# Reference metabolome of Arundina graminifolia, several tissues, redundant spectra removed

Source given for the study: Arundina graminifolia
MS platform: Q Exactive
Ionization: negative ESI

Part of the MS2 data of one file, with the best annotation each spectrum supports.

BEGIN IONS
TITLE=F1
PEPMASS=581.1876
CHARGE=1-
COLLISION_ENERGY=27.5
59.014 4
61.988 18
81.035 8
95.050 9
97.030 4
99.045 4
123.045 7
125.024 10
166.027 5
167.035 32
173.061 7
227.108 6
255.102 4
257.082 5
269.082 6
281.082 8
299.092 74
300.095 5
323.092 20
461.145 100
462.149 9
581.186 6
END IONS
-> The ion is C27H33O14-. Estimated probability 1.00.
Fragment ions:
  81.035: C5H5O-
  95.050: C6H7O-
  123.045: C7H7O2-
  125.024: C6H5O3-
  167.035: C8H7O4-
  173.061: C11H9O2-
  227.108: C15H15O2-
  257.082: C15H13O4-
  269.082: C16H13O4-
  281.082: C17H13O4-
  299.092: C17H15O5-
  461.145: C23H25O10-
  581.186: precursor

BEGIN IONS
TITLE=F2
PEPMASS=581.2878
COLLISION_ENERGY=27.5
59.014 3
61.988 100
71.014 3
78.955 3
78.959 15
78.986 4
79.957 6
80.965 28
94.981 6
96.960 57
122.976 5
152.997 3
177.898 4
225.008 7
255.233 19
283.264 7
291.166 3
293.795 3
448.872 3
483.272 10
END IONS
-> No confident match or formula.

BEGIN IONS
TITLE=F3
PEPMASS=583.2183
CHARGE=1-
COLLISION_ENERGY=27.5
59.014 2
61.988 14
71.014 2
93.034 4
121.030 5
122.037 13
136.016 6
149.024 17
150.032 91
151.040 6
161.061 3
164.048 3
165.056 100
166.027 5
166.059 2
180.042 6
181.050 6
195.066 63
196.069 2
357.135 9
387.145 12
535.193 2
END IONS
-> The ion is C31H35O11-. Class: Furanoid lignans. Estimated probability 0.99.
Fragment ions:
  121.030: C7H5O2-
  122.037: C7H6O2-•
  149.024: C8H5O3-
  150.032: C8H6O3-•
  151.040: C8H7O3-
  165.056: C9H9O3-
  181.050: C9H9O4-
  195.066: C10H11O4-
  357.135: C20H21O6-

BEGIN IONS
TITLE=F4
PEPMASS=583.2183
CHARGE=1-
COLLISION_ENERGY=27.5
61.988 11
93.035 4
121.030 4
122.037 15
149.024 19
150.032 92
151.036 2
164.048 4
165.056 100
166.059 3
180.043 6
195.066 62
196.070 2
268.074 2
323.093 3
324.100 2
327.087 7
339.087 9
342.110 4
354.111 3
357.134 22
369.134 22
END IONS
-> The ion is C31H35O11-. Estimated probability 1.00.
Fragment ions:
  93.035: C6H5O-
  122.037: C7H6O2-•
  149.024: C8H5O3-
  150.032: C8H6O3-•
  165.056: C9H9O3-
  195.066: C10H11O4-
  327.087: C18H15O6-
  339.087: C19H15O6-
  357.134: C20H21O6-

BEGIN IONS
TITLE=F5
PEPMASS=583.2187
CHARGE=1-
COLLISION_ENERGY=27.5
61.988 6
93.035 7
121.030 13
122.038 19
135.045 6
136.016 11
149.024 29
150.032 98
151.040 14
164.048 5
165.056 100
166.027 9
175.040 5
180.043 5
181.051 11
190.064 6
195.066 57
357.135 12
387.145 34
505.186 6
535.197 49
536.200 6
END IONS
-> The ion is C31H35O11-. Estimated probability 0.99.
Fragment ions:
  93.035: C6H5O-
  121.030: C7H5O2-
  122.038: C7H6O2-•
  135.045: C8H7O2-
  136.016: C7H4O3-•
  149.024: C8H5O3-
  150.032: C8H6O3-•
  151.040: C8H7O3-
  165.056: C9H9O3-
  175.040: C10H7O3-
  181.051: C9H9O4-
  195.066: C10H11O4-
  357.135: C20H21O6-
  387.145: C21H23O7-
  535.197: C30H31O9- loss of CH4O2

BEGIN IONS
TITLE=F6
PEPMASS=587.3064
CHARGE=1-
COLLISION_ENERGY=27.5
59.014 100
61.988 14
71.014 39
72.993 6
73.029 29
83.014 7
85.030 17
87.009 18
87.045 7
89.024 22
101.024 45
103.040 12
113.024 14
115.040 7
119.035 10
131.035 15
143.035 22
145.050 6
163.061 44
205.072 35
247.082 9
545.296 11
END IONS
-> The ion is C29H47O12-. Estimated probability 0.99.
Fragment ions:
  59.014: C2H3O2-
  71.014: C3H3O2-
  72.993: C2HO3-
  73.029: C3H5O2-
  83.014: C4H3O2-
  85.030: C4H5O2-
  87.009: C3H3O3-
  87.045: C4H7O2-
  89.024: C3H5O3-
  101.024: C4H5O3-
  103.040: C4H7O3-
  113.024: C5H5O3-
  115.040: C5H7O3-
  119.035: C4H7O4-
  131.035: C5H7O4-
  143.035: C6H7O4-
  145.050: C6H9O4-
  163.061: C6H11O5-
  205.072: C8H13O6-
  247.082: C10H15O7-

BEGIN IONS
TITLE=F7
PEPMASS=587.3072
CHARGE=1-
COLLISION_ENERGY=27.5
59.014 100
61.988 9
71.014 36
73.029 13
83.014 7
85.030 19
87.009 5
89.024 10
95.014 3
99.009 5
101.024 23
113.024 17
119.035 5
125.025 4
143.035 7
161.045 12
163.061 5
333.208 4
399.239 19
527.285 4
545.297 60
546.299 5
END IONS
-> The ion is C29H47O12-. Estimated probability 0.99.
Fragment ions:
  59.014: C2H3O2-
  71.014: C3H3O2-
  73.029: C3H5O2-
  83.014: C4H3O2-
  85.030: C4H5O2-
  87.009: C3H3O3-
  89.024: C3H5O3-
  99.009: C4H3O3-
  101.024: C4H5O3-
  113.024: C5H5O3-
  119.035: C4H7O4-
  125.025: C6H5O3-
  143.035: C6H7O4-
  161.045: C6H9O5-
  163.061: C6H11O5-
  333.208: C20H29O4-
  399.239: C21H35O7-
  545.297: C27H45O11- loss of C2H2O

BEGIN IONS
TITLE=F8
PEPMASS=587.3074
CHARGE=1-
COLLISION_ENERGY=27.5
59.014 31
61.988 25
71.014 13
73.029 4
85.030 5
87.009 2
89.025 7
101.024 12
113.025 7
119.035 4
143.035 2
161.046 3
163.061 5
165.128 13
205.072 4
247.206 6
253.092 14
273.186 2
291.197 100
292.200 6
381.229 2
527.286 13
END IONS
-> The ion is C29H47O12-. Class: Fatty Acyls. Estimated probability 0.95.
Fragment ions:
  59.014: C2H3O2-
  71.014: C3H3O2-
  85.030: C4H5O2-
  89.025: C3H5O3-
  101.024: C4H5O3-
  113.025: C5H5O3-
  163.061: C6H11O5-
  165.128: C11H17O-
  205.072: C8H13O6-
  291.197: C18H27O3-
  527.286: C27H43O10- loss of C2H4O2
